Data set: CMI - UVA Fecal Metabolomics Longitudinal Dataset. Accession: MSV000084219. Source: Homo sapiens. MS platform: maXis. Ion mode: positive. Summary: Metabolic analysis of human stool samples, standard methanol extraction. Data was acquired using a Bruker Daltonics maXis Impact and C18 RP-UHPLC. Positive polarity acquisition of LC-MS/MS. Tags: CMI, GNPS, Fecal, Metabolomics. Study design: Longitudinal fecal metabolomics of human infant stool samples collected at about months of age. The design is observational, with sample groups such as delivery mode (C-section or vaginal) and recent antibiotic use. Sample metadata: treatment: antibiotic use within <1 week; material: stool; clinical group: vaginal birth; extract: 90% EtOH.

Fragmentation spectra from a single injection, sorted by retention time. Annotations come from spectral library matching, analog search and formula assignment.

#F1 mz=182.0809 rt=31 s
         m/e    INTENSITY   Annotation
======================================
    136.0754         1000 C8H10NO+ (CH2O2 lost)
    165.0557          784
    123.0440          386 C7H7O2+ (C2H5NO lost)
    119.0480          249
    182.0815          201  precursor
     91.0541          159 C7H7+ (C2H5NO3 lost)
     97.9680          141
    147.0432          136 C9H7O2+ (H2O + NH3 lost)
    113.9636           95
    141.9564           84
-> Tyrosine, C9H11NO3, [M+H]+, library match (level 2). SMILES NC(Cc1ccc(O)cc1)C(=O)O. Compound class: Carboxylic acids and derivatives.

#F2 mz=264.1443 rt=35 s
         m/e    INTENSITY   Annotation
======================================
    246.1335         1000 C11H20NO5+ (H2O lost)
    200.1289          364 C10H18NO3+ (CH2O2 + H2O lost)
    228.1228          317 C11H18NO4+ (2 H2O lost)
    218.1385          172 C10H20NO4+ (CH2O2 lost)
    247.1380          135
    182.1187           68
    201.1318           53
    145.0729           53
    131.0582           47
     86.0983           46
-> C11H22NO6+; most likely C11H21NO6 as [M+H]+. No structure assigned. Likely class: Carboxylic acids and derivatives. Confidence 0.96.
Chance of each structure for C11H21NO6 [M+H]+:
  CC(C)CC(NCC(=O)C(O)C(O)CO)C(=O)O: 19%
  CC(C)CC(NCC1(O)OCC(O)C1O)C(=O)O (in silico): 11%
  CCC(C)C(NCC(=O)C(O)C(O)CO)C(=O)O: 4%
  not listed: 66%

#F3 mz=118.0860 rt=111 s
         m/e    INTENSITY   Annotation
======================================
    118.0859         1000  precursor
    100.0758          126 C5H10NO+ (H2O lost)
    105.0378           82
    112.0781           27
-> The ion is C5H12NO2+. Confidence 1.00.

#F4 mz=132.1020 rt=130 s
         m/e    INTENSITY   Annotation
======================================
     86.0963         1000 C5H12N+ (CH2O2 lost)
    132.0995          185
     84.9620          147
     97.0292          127
    100.9466          100
-> C6H14NO2+; most likely C6H13NO2 as [M+H]+. No structure assigned. Confidence 0.95.
Chance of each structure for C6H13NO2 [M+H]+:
  Isoleucine, CCC(C)C(N)C(=O)O: 30%
  Leucine, CC(C)CC(N)C(=O)O: 5%
  not listed: 65%

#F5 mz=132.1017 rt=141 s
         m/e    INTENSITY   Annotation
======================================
     86.0967         1000 C5H12N+ (CH2O2 lost)
    132.1033          280  precursor
    102.9727           95
     92.9519           71
     97.0267           71
     90.9000           68
     85.9634           61
-> C6H14NO2+; most likely C6H13NO2 as [M+H]+. No structure assigned. Likely class: Carboxylic acids and derivatives. Confidence 0.99.
Chance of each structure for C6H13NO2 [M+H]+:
  Isoleucine, CCC(C)C(N)C(=O)O: 21%
  Leucine, CC(C)CC(N)C(=O)O: 5%
  not listed: 74%

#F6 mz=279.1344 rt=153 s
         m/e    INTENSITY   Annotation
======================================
    136.0757         1000 C8H10NO+ tyrosine immonium
    116.0704          829 C5H10NO2+ (*N1CCCC1C(=O)O)
    279.1343          244  precursor
    119.0487          138     C8H7O+
    260.1511          126
    137.0781           78
     91.0540           59 C7H7+ benzyl/tropylium
    114.0539           50 C5H8NO2+ (*N1CCCC1C(=O)O)
    117.0726           48
    147.0448           46    C9H7O2+
-> Level 2: tyrosyl-proline | C14H18N2O4 | [M+H]+ | C1CCC(C(=O)O)N1C(=O)C(N)Cc1ccc(O)cc1. Belongs to Organic acids and derivatives > Carboxylic acids and derivatives.

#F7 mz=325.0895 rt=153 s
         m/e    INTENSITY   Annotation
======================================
    148.0426         1000 C5H10NO2S+
    208.0101          688 C6H10NO3S2+
    106.9987          593    C3H7S2+
    262.0583          250
     98.0609          248    C5H8NO+
    102.0376          242    C4H8NS+
    116.0678          203
    325.0893          190  precursor
    108.9952          128   C2H5O3S+
    113.0033          115
-> C11H21N2O5S2+; most likely C11H20N2O5S2 as [M+H]+. No structure assigned. Confidence 0.94.
Chance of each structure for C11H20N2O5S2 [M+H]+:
  CC(C)(SSC(C)(C)C(NC=O)C(=O)O)C(N)C(=O)O (in silico): 20%
  not listed: 80%

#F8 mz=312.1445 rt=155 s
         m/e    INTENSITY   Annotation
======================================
    294.1338         1000 C15H20NO5+ (H2O lost)
    276.1234          562 C15H18NO4+ (2 H2O lost)
    248.1269          422 C14H18NO3+ (CH2O2 + H2O lost)
    149.0598          279    C9H9O2+
    120.0809          214    C8H10N+
    132.0799          168    C9H10N+
    295.1385          159
     91.0529          129
    145.0741          119
    190.0873          109
-> C15H22NO6+; most likely C15H21NO6 as [M+H]+. No structure assigned. Confidence 0.98.
Chance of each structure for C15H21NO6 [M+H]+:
  CC1OC(O)(CNC(Cc2ccccc2)C(=O)O)C(O)C1O (in silico): 13%
  not listed: 87%

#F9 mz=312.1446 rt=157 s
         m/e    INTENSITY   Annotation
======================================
    294.1340         1000 C15H20NO5+ (H2O lost)
    276.1230          541 C15H18NO4+ (2 H2O lost)
    248.1283          407 C14H18NO3+ (CH2O2 + H2O lost)
    120.0803          217    C8H10N+
    149.0605          216    C9H9O2+
    145.0730          199
    295.1352          160
    132.0809          128    C9H10N+
    266.1371          103
    277.1283           81
-> C15H22NO6+; most likely C15H21NO6 as [M+H]+. No structure assigned. Confidence 0.99.
Chance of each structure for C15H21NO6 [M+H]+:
  CC1OC(O)(CNC(Cc2ccccc2)C(=O)O)C(O)C1O (in silico): 13%
  not listed: 87%

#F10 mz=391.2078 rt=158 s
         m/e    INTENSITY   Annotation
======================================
    355.1861         1000 C17H27N2O6+ (2 H2O lost)
    230.1404          802 C14H18N2O+•
    307.1659          473 C16H23N2O4+ (CH8O4 lost)
    373.1985          336
    229.1552          265 C11H21N2O3+
    391.2065          224  precursor
     86.0956          180    C5H12N+
    116.0697          152  C5H10NO2+
    164.1075          152  C10H14NO+
    356.1877          147
-> C17H31N2O8+; most likely C17H30N2O8 as [M+H]+. No structure assigned. Likely class: Carboxylic acids and derivatives. Confidence 0.91.
Chance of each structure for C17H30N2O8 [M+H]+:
  CC(C)CC(NCC(=O)C(O)C(O)C(O)CO)C(=O)N1CCCC1C(=O)O (in silico): 17%
  CCC(C)C(NCC(=O)C(O)C(O)C(O)CO)C(=O)N1CCCC1C(=O)O (in silico): 3%
  not listed: 80%

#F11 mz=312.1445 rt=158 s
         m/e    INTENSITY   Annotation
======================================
    294.1346         1000 C15H20NO5+ (H2O lost)
    149.0598          555    C9H9O2+
    276.1244          409
    248.1281          393 C14H18NO3+ (CH2O2 + H2O lost)
    132.0809          187    C9H10N+
    105.0329          167     C7H5O+
    120.0801          159    C8H10N+
    295.1400          142
     87.0318          114
    145.0742           98
-> C15H22NO6+; most likely C15H21NO6 as [M+H]+. No structure assigned. Confidence 0.95.
Chance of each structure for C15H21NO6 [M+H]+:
  CC1OC(O)(CNC(Cc2ccccc2)C(=O)O)C(O)C1O (in silico): 13%
  not listed: 87%

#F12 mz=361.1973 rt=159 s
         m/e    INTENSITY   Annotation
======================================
    200.1283         1000 C10H18NO3+
    325.1765          683 C16H25N2O5+ (2 H2O lost)
    343.1862          426 C16H27N2O6+ (H2O lost)
    307.1651          396 C16H23N2O4+ (3 H2O lost)
     86.0958          235    C5H12N+
    218.1415          191 C13H18N2O+•
    182.1168          186 C10H16NO2+
    163.0755          182  C10H11O2+
    361.1992          164  precursor
    201.1301          154
-> C16H29N2O7+; most likely C16H28N2O7 as [M+H]+. No structure assigned. Confidence 0.74.

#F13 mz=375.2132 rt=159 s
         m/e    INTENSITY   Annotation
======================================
    339.1905         1000 C17H27N2O5+ (2 H2O lost)
    214.1438          980 C11H20NO3+
    321.1822          760
    357.2019          465 C17H29N2O6+ (H2O lost)
     86.0956          235    C5H12N+
    116.0709          210  C5H10NO2+
    178.1226          170  C11H16NO+
    140.1063          148   C8H14NO+
    322.1840          147
    340.1917          146
-> The ion is C17H31N2O7+. Likely class: Carboxylic acids and derivatives. May be an in-source fragment. Confidence 1.00.

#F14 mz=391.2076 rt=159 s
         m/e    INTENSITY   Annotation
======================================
    355.1875         1000 C17H27N2O6+ (2 H2O lost)
    230.1391          425 C11H20NO4+
    307.1656          328 C16H23N2O4+ (CH8O4 lost)
    373.1965          301 C17H29N2O7+ (H2O lost)
    391.2093          237  precursor
    356.1909          147
    229.1550          139 C11H21N2O3+
    212.1276          127 C11H18NO3+
     86.0958           80    C5H12N+
    116.0695           65  C5H10NO2+
-> C17H31N2O8+; most likely C17H30N2O8 as [M+H]+. No structure assigned. Likely class: Carboxylic acids and derivatives. Confidence 0.90.
Chance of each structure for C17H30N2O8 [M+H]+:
  CC(C)CC(NCC(=O)C(O)C(O)C(O)CO)C(=O)N1CCCC1C(=O)O (in silico): 17%
  CCC(C)C(NCC(=O)C(O)C(O)C(O)CO)C(=O)N1CCCC1C(=O)O (in silico): 3%
  not listed: 80%

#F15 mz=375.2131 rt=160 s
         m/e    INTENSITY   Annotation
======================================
    339.1913         1000 C17H27N2O5+ (2 H2O lost)
    321.1819          760 C17H25N2O4+ (3 H2O lost)
    214.1436          749 C11H20NO3+
    357.2034          444
     86.0964          400    C5H12N+
    178.1220          216  C11H16NO+
    199.1805          180 C11H23N2O+
    196.1319          178
    322.1844          163
    140.1060          143   C8H14NO+
-> The ion is C17H31N2O7+. Likely class: Carboxylic acids and derivatives. May be an in-source fragment. Confidence 1.00.

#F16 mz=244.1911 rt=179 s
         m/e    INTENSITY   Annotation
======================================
    198.1847         1000 C12H24NO+ (CH2O2 lost)
    244.1907          192  precursor
    199.1870          171
     81.0689          154      C6H9+
    198.0650          147
    172.0832          142
    216.0757          133
     86.0933          124
     95.0858          116     C7H11+
    130.1220          105   C7H16NO+
-> The ion is C13H26NO3+. Likely class: Carboxylic acids and derivatives. Confidence 0.99.

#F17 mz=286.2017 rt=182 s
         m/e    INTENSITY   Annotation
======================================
     85.0277         1000    C4H5O2+
    286.1986          446  precursor
    207.1538          165
    166.0579          157
    253.0924          157
    227.1283          150 C12H19O4+ (C3H9N lost)
    142.0854          143  C7H12NO2+
    122.0578          137
    107.0841          117
    137.0938          108
-> The ion is C15H28NO4+. Confidence 0.93.

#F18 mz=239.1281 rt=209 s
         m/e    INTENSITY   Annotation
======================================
    163.0752         1000 C10H11O2+ (C3H8O2 lost)
    105.0329          979     C7H5O+
    164.0816          112
     77.0383           81      C6H5+
    106.0360           63
-> C13H19O4+; most likely C13H18O4 as [M+H]+. No structure assigned. Likely class: Benzene and substituted derivatives. Confidence 0.99.
Chance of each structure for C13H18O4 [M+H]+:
  1-(2-hydroxypropoxy)propan-2-yl benzoate, CC(O)COCC(C)OC(=O)c1ccccc1: 30%
  3-(3-hydroxypropoxy)propyl benzoate, O=C(OCCCOCCCO)c1ccccc1: 12%
  2-(2-hydroxypropoxy)propyl benzoate, CC(O)COC(C)COC(=O)c1ccccc1: 6%
  1-(1-hydroxypropan-2-yloxy)propan-2-yl benzoate, CC(CO)OCC(C)OC(=O)c1ccccc1: 6%
  2-(1-hydroxypropan-2-yloxy)propyl benzoate, CC(CO)OC(C)COC(=O)c1ccccc1: 3%
  not listed: 43%

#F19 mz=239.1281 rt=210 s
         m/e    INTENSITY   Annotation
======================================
    163.0757         1000 C10H11O2+ (C3H8O2 lost)
    105.0329          868     C7H5O+
    164.0774          143
    106.0370           45
     77.0377           22
     95.0496           21
-> C13H19O4+; most likely C13H18O4 as [M+H]+. No structure assigned. Likely class: Benzene and substituted derivatives. Confidence 1.00.
Chance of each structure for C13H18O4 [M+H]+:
  1-(2-hydroxypropoxy)propan-2-yl benzoate, CC(O)COCC(C)OC(=O)c1ccccc1: 30%
  3-(3-hydroxypropoxy)propyl benzoate, O=C(OCCCOCCCO)c1ccccc1: 12%
  2-(2-hydroxypropoxy)propyl benzoate, CC(O)COC(C)COC(=O)c1ccccc1: 6%
  1-(1-hydroxypropan-2-yloxy)propan-2-yl benzoate, CC(CO)OCC(C)OC(=O)c1ccccc1: 6%
  2-(1-hydroxypropan-2-yloxy)propyl benzoate, CC(CO)OC(C)COC(=O)c1ccccc1: 3%
  not listed: 43%

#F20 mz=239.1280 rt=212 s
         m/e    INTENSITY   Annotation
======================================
    163.0755         1000 C10H11O2+ (C3H8O2 lost)
    105.0331          941     C7H5O+
    164.0792          119
    106.0366           81
     77.0381           56      C6H5+
     95.0484           23
-> C13H19O4+; most likely C13H18O4 as [M+H]+. No structure assigned. Likely class: Benzene and substituted derivatives. Confidence 1.00.
Chance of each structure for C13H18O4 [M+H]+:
  1-(2-hydroxypropoxy)propan-2-yl benzoate, CC(O)COCC(C)OC(=O)c1ccccc1: 30%
  3-(3-hydroxypropoxy)propyl benzoate, O=C(OCCCOCCCO)c1ccccc1: 12%
  2-(2-hydroxypropoxy)propyl benzoate, CC(O)COC(C)COC(=O)c1ccccc1: 6%
  1-(1-hydroxypropan-2-yloxy)propan-2-yl benzoate, CC(CO)OCC(C)OC(=O)c1ccccc1: 6%
  2-(1-hydroxypropan-2-yloxy)propyl benzoate, CC(CO)OC(C)COC(=O)c1ccccc1: 3%
  not listed: 43%

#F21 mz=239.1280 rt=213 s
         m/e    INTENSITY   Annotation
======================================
    163.0754         1000 C10H11O2+ (C3H8O2 lost)
    105.0331          785     C7H5O+
    164.0793          101
    106.0364           58
     77.0381           51      C6H5+
-> C13H19O4+; most likely C13H18O4 as [M+H]+. No structure assigned. Likely class: Benzene and substituted derivatives. Confidence 1.00.
Chance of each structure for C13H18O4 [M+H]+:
  1-(2-hydroxypropoxy)propan-2-yl benzoate, CC(O)COCC(C)OC(=O)c1ccccc1: 30%
  3-(3-hydroxypropoxy)propyl benzoate, O=C(OCCCOCCCO)c1ccccc1: 12%
  2-(2-hydroxypropoxy)propyl benzoate, CC(O)COC(C)COC(=O)c1ccccc1: 6%
  1-(1-hydroxypropan-2-yloxy)propan-2-yl benzoate, CC(CO)OCC(C)OC(=O)c1ccccc1: 6%
  2-(1-hydroxypropan-2-yloxy)propyl benzoate, CC(CO)OC(C)COC(=O)c1ccccc1: 3%
  not listed: 43%

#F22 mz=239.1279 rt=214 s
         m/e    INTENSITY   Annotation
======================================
    163.0752         1000 C10H11O2+ (C3H8O2 lost)
    105.0331          890     C7H5O+
    164.0799          106
    106.0369           74
     77.0376           42      C6H5+
    117.0913           41   C6H13O2+
    123.0439           34
-> C13H19O4+; most likely C13H18O4 as [M+H]+. No structure assigned. Likely class: Benzene and substituted derivatives. Confidence 0.96.

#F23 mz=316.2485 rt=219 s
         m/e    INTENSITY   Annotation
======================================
    149.0597         1000    C9H9O2+
     85.0279          597    C4H5O2+
    316.2490          562  precursor
    105.0330          270     C7H5O+
    257.1745          101 C14H25O4+ (C3H9N lost)
    150.0633          100
    144.1021           56  C7H14NO2+
    155.1455           40
    244.1421           29
    214.1151           24
-> CAR 10:0, C17H33NO4, [M+H]+; acylcarnitine by its class-specific fragments.

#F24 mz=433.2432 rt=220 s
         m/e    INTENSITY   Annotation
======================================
    227.1285         1000  C12H19O4+
    245.1375          641  C12H21O5+
    415.2329          531 C21H35O8+ (H2O lost)
    125.0970          319
    397.2220          261 C21H33O7+ (2 H2O lost)
    189.1127          185   C9H17O4+
    171.1010          160   C9H15O3+
     97.1010          158     C7H13+
    416.2388          155
    235.1315          111
-> Tentative composition C21H37O9+.

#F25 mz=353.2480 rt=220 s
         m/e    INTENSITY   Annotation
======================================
    353.2482         1000  precursor
    271.1695          622 C18H23O2+ (C6H10 lost)
    245.1538          574  C16H21O2+
    143.0875          477
    145.1005          434    C11H13+
    169.1005          415    C13H13+
    183.1155          372
    157.1012          352    C12H13+
    209.1330          335    C16H17+
    170.1074          316
-> The ion is C24H33O2+. Likely class: Steroids and steroid derivatives. Confidence 1.00.

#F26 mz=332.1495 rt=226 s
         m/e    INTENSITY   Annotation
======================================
    149.0593         1000    C9H9O2+
    330.2653          195
    105.0332          160     C7H5O+
     85.0271          149
    177.0844           86
    271.1896           84
    150.0676           74
    212.1365           41
    272.1950           31
    136.1190           27
-> The ion is C18H22NO5+. Confidence 0.98.

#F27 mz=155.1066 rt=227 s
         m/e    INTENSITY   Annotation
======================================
    109.1009         1000 C8H13+ (CH2O2 lost)
    137.0966          242 C9H13O+ (H2O lost)
    155.1094          130
     95.0491          102 C6H7O+ (C3H8O lost)
    110.1052           76
     81.0338           68 C5H5O+ (C4H10O lost)
     95.0840           51
     83.0482           49 C5H7O+ (C4H8O lost)
     91.0549           36
     99.0448           33
-> C9H15O2+; most likely C9H14O2 as [M+H]+. No structure assigned. Confidence 0.97.
Chance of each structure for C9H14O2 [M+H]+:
  2-nonen-4-olide, CCCCCC1C=CC(=O)O1: 43%
  2-butan-2-yl-2,3-dihydropyran-6-one, CCC(C)C1CC=CC(=O)O1: 5%
  2-butyl-3-methyl-2H-furan-5-one, CCCCC1OC(=O)C=C1C: 3%
  not listed: 49%

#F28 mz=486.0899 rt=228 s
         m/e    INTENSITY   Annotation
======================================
    160.0418         1000 C6H10NO2S+
    195.9949          652
    454.0630          409 C19H18ClFN3O5S+ (CH4O lost)
    168.0016          198
    238.0074          194
    114.0365          193    C5H8NS+
    116.0704          154  C5H10NO2+
    197.9914          153 C3H5ClN3O5+
    338.9972          113
    486.0950           92  precursor
-> C20H22ClFN3O6S+; most likely C20H21ClFN3O6S as [M+H]+. No structure assigned. Likely class: Carboxylic acids and derivatives. Confidence 0.95.
Chance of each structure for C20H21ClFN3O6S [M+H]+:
  COC(=O)C(NC(=O)c1c(-c2c(F)cccc2Cl)noc1C)C1NC(C(=O)O)C(C)(C)S1: 49%
  not listed: 51%

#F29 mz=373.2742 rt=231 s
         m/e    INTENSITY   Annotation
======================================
    355.2627         1000 C24H35O2+ (H2O lost)
    353.2489          292
    149.0598          290    C9H9O2+
    121.1000          191
    373.2752          181  precursor
    159.1166          162    C12H15+
    207.1397          157
    133.1030          144
    109.1036          136
    174.1263          119
-> The ion is C24H37O3+. Likely class: Steroids and steroid derivatives. Confidence 0.99.

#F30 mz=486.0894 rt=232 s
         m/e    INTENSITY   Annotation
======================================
    160.0429         1000 C6H10NO2S+
    195.9974          700
    114.0372          347    C5H8NS+
    454.0649          324 C19H18ClFN3O5S+ (CH4O lost)
    197.9931          240
    168.0003          232  C8H4ClFN+
    238.0080          225
    339.0035          139 C19H9ClFOS+
    116.0719          124
    280.0270          108
-> C20H22ClFN3O6S+; most likely C20H21ClFN3O6S as [M+H]+. No structure assigned. Likely class: Carboxylic acids and derivatives. Confidence 0.94.
Chance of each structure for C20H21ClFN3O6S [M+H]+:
  COC(=O)C(NC(=O)c1c(-c2c(F)cccc2Cl)noc1C)C1NC(C(=O)O)C(C)(C)S1: 49%
  not listed: 51%

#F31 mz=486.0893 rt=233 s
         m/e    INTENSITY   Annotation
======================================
    160.0426         1000 C6H10NO2S+
    195.9956          553
    114.0372          235    C5H8NS+
    454.0648          224 C19H18ClFN3O5S+ (CH4O lost)
    238.0063          130
    168.0003          121  C8H4ClFN+
    339.0004          103 C14H9ClFN2O3S+
    197.9937           91
    161.0448           63
    327.0545           58 C14H13ClFN2O4+
-> C20H22ClFN3O6S+; most likely C20H21ClFN3O6S as [M+H]+. No structure assigned. Confidence 0.96.
Chance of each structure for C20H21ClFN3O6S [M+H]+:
  COC(=O)C(NC(=O)c1c(-c2c(F)cccc2Cl)noc1C)C1NC(C(=O)O)C(C)(C)S1: 49%
  not listed: 51%

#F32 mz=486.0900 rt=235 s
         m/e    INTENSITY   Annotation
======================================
    160.0433         1000 C6H10NO2S+
    195.9950          410
    454.0632          302 C19H18ClFN3O5S+ (CH4O lost)
    114.0366          237    C5H8NS+
    238.0082          159
    339.0003          133 C14H9ClFN2O3S+
    168.0007          116  C8H4ClFN+
    456.0671          113
    197.9913          110 C3H5ClN3O5+
    280.0331          106
-> C20H22ClFN3O6S+; most likely C20H21ClFN3O6S as [M+H]+. No structure assigned. Likely class: Carboxylic acids and derivatives. Confidence 0.95.
Chance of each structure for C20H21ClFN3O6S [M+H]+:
  COC(=O)C(NC(=O)c1c(-c2c(F)cccc2Cl)noc1C)C1NC(C(=O)O)C(C)(C)S1: 49%
  not listed: 51%

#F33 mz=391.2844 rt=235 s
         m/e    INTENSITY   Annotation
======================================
    355.2637         1000 C24H35O2+ (2 H2O lost)
    356.2648          147
    213.1633          144    C16H21+
    373.2779          129
    145.1008          107    C11H13+
    107.0854          102     C8H11+
    157.1013           79    C12H13+
    119.0868           74
    133.1010           68    C10H13+
    161.1322           62    C12H17+
-> The ion is C24H39O4+. Likely class: Steroids and steroid derivatives. Confidence 1.00.

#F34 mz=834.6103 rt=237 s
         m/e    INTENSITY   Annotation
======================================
    355.2632         1000  C24H35O2+
    426.3211          505 C24H44NO5+
    373.2761          478  C27H35N+•
    356.2672          243
    431.2795          176  C26H39O5+
    817.5810          129 C48H81O10+ (NH3 lost)
    427.3259          119
    374.2741          114
    159.1171           85    C12H15+
    391.2870           66
-> The ion is C48H84NO10+. Likely class: Steroids and steroid derivatives. Confidence 0.97.

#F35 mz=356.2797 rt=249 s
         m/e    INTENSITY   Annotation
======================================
    356.2781         1000  precursor
     85.0282          881    C4H5O2+
    297.2061          226 C17H29O4+ (C3H9N lost)
    105.0703          134      C8H9+
    147.1158          117    C11H15+
    210.1213           64
     81.0683           58
     93.0752           57
    145.0985           54
    354.2620           49
-> The ion is C20H38NO4+. Likely class: Fatty Acyls. Confidence 0.95.

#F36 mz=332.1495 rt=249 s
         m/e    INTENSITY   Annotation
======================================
    149.0589         1000    C9H9O2+
    105.0318          165
    219.0560          107
    150.0645           56
    237.0668           54
    321.1252           53
    329.8877           40
    189.0418           39
    128.9843           33
    201.0471           31
-> The ion is C18H22NO5+. Confidence 0.95.

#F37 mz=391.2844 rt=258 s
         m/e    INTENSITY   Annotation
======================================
    355.2641         1000 C24H35O2+ (2 H2O lost)
    337.2536          411 C24H33O+ (3 H2O lost)
    373.2743          309 C24H37O3+ (H2O lost)
    356.2668          236
    338.2565           91
    159.1163           84    C12H15+
    131.0853           68    C10H11+
    199.1480           63    C15H19+
    119.0853           63     C9H11+
    227.1805           62
-> The ion is C24H39O4+. Likely class: Steroids and steroid derivatives. May be an in-source fragment. Confidence 1.00.

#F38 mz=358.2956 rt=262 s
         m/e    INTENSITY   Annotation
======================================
    358.2949         1000  precursor
     85.0280          613    C4H5O2+
    163.0761          173  C10H11O2+
    299.2217          152 C17H31O4+ (C3H9N lost)
    197.1933           72
    300.2253           59
    105.0690           55      C8H9+
    105.0345           43
     86.0313           39
    164.0762           39
-> [M+H]+ of CAR 13:0, C20H39NO4 (rule-based lipid annotation).
